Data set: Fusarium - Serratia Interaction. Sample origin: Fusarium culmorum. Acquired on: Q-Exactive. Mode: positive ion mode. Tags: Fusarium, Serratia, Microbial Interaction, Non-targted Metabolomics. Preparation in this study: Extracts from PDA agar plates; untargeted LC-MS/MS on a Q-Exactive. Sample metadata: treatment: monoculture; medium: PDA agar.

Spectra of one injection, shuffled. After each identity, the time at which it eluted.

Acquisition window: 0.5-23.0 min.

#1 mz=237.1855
121.065 18 C8H9O+ (loss of C7H16O)
135.081 100 C9H11O+ (loss of C6H14O)
149.096 8 C10H13O+ (loss of C5H12O)
160.069 6
219.175 50 C15H23O+ (loss of H2O)
237.185 47 precursor
Assignment: The ion is C15H25O2+. tR 12.08 min.

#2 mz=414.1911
157.101 28 C12H13+
183.081 11 C13H11O+
183.117 11 C14H15+
185.096 25 C13H13O+
185.133 71 C14H17+
195.117 18 C15H15+
209.133 11 C16H17+
211.112 33 C15H15O+
213.127 100 C15H17O+
223.111 11 C16H15O+ (loss of C7H13NO5)
225.127 18 C16H17O+ (loss of C7H11NO5)
235.111 18 C17H15O+ (loss of C6H13NO5)
237.129 35 C17H17O+ (loss of C6H11NO5)
239.106 41 C16H15O2+ (loss of C7H13NO4)
241.123 54 C16H17O2+ (loss of C7H11NO4)
245.154 19 C16H21O2+ (loss of C7H7NO4)
251.106 28 C17H15O2+ (loss of C6H13NO4)
253.122 51 C17H17O2+ (loss of C6H11NO4)
263.107 19 C18H15O2+ (loss of C5H13NO4)
265.124 38 C18H17O2+ (loss of C5H11NO4)
281.117 21 C18H17O3+ (loss of C5H11NO3)
291.138 11 C20H19O2+ (loss of C3H9NO4)
293.117 19 C19H17O3+ (loss of C4H11NO3)
306.149 19 C20H20NO2+ (loss of C3H8O4)
307.132 22 C20H19O3+ (loss of C3H9NO3)
311.127 23 C19H19O4+ (loss of C4H9NO2)
318.148 30 C21H20NO2+ (loss of C2H8O4)
325.143 31 C20H21O4+ (loss of C3H7NO2)
336.159 96 C21H22NO3+ (loss of C2H6O3)
337.143 11 C21H21O4+ (loss of C2H7NO2)
346.146 23 C22H20NO3+ (loss of CH8O3)
354.169 38 C21H24NO4+ (loss of C2H4O2)
364.155 61 C22H22NO4+ (loss of CH6O2)
382.166 43 C22H24NO5+ (loss of CH4O)
396.179 20 C23H26NO5+ (loss of H2O)
414.192 23 precursor
Assignment: Ion C23H28NO6+, likely [M+H]+ of C23H27NO6; structure open. tR 13.25 min.
Ranked candidates for C23H29NO7 [M+H-H2O]+: Fusarin F, CC=C(C=C(C)C=C(C)C=CC=C(C)C(=O)C1(O)C(=O)NC2(CCO)OC21)C(=O)OC (16%); other (84%)

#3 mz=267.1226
81.034 7 C5H5O+ (loss of C9H14O4)
83.049 12 C5H7O+ (loss of C9H12O4)
85.029 11 C4H5O2+ (loss of C10H14O3)
91.039 6 C3H7O3+ (loss of C11H12O2)
91.054 7 C7H7+ (loss of C7H12O5)
93.070 32 C7H9+ (loss of C7H10O5)
105.070 9 C8H9+ (loss of C6H10O5)
111.044 12 C6H7O2+ (loss of C8H12O3)
121.065 100 C8H9O+ (loss of C6H10O4)
129.055 13 C6H9O3+ (loss of C8H10O2)
147.065 13 C6H11O4+ (loss of C8H8O)
Assignment: The ion is C14H19O5+. tR 13.31 min.

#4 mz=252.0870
95.049 28 C6H7O+ (loss of C6H7NO4)
104.107 7
123.044 16 C7H7O2+ (loss of C5H7NO3)
151.039 100 C8H7O3+ (loss of C4H7NO2)
222.076 9 C11H12NO4+ (loss of CH2O)
252.087 83 precursor
Assignment: The ion is C12H14NO5+. tR 12.50 min.

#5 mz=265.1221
179.086 29 C14H11+ (loss of C4H6O2)
194.109 26 C15H14+•
195.117 4 C15H15+ (loss of C3H2O2)
204.094 6
207.081 5 C15H11O+ (loss of C3H6O)
209.132 94 C16H17+ (loss of C2O2)
219.117 8 C17H15+ (loss of CH2O2)
222.104 20 C16H14O+•
237.128 100 C17H17O+ (loss of CO)
239.240 4
248.961 4
250.099 9
265.122 64 precursor
Assignment: The ion is C18H17O2+. May be an in-source fragment. tR 13.43 min.

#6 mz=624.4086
86.097 35 C5H12N+
112.112 7 C7H14N+
141.102 5 C7H13N2O+
157.134 13 C8H17N2O+
169.097 6 C8H13N2O2+
181.134 40 C10H17N2O+
185.129 14 C9H17N2O2+
209.128 23 C11H17N2O2+
215.139 7 C10H19N2O3+
225.196 21 C13H25N2O+
241.155 5 C12H21N2O3+
253.191 11 C14H25N2O2+
282.181 100 C14H24N3O3+
308.197 7 C16H26N3O3+
310.176 44 C15H24N3O4+
322.212 20 C17H28N3O3+
336.192 7
350.244 18 C19H32N3O3+
353.218 7 C17H29N4O4+
378.239 23 C20H32N3O4+
381.211 9 C13H29N6O7+
393.249 17 C20H33N4O4+
395.266 6 C20H35N4O4+
421.281 5 C22H37N4O4+
423.260 18 C21H35N4O5+
449.275 7 C23H37N4O5+ (loss of C7H17N3O2)
466.303 12 C23H40N5O5+ (loss of C7H14N2O2)
491.321 7
494.298 28 C24H40N5O6+ (loss of C6H14N2O)
562.359 7 C29H48N5O6+ (loss of CH6N2O)
579.386 28 C29H51N6O6+ (loss of CH3NO)
589.371 28 C30H49N6O6+ (loss of H2O + NH3)
607.381 32 C30H51N6O7+ (loss of NH3)
Assignment: Ion C30H54N7O7+, likely [M+NH4]+ of C30H50N6O7; structure open. Likely class: Carboxylic acids and derivatives. tR 13.10 min.
Ranked candidates for C30H50N6O7 [M+NH4]+: fusahexin, CC(C)CC1NC(=O)C(C)NC(=O)C(CC(C)C)NC(=O)C(CC(C)C)NC(=O)C2CCC3OC(C)C(NC1=O)C(=O)N32 (23%); other (77%)

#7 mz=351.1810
81.070 9 C6H9+
90.977 9
93.070 24 C7H9+
100.952 5
105.070 100 C8H9+
107.086 37 C8H11+
109.065 44 C7H9O+
119.086 10 C9H11+
121.065 9 C8H9O+
123.080 14 C8H11O+
125.060 81 C7H9O2+
131.086 8 C10H11+
143.086 39 C11H11+
145.101 13 C11H13+
157.101 28 C12H13+ (loss of C7H14O6)
159.117 8 C12H15+ (loss of C7H12O6)
165.071 10
171.080 7
171.117 35 C13H15+ (loss of C6H12O6)
175.113 12 C12H15O+ (loss of C7H12O5)
180.093 8
183.117 11 C14H15+ (loss of C5H12O6)
185.132 52 C14H17+ (loss of C5H10O6)
195.117 33
201.128 26 C14H17O+ (loss of C5H10O5)
203.144 11
213.128 66 C15H17O+ (loss of C4H10O5)
231.138 61 C15H19O2+ (loss of C4H8O4)
248.886 7
249.149 7 C15H21O3+ (loss of C4H6O3)
351.180 30 precursor
Assignment: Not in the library, but it fragments like Diacetoxyscirpenol (CC(=O)OCC12CCC(C)=CC1OC1C(O)C(OC(C)=O)C2(C)C12CO2) offset by -15.9949 = -O. That gives C19H26O6 ([M+H]+). Treat the relationship as a lead only. tR 12.36 min.
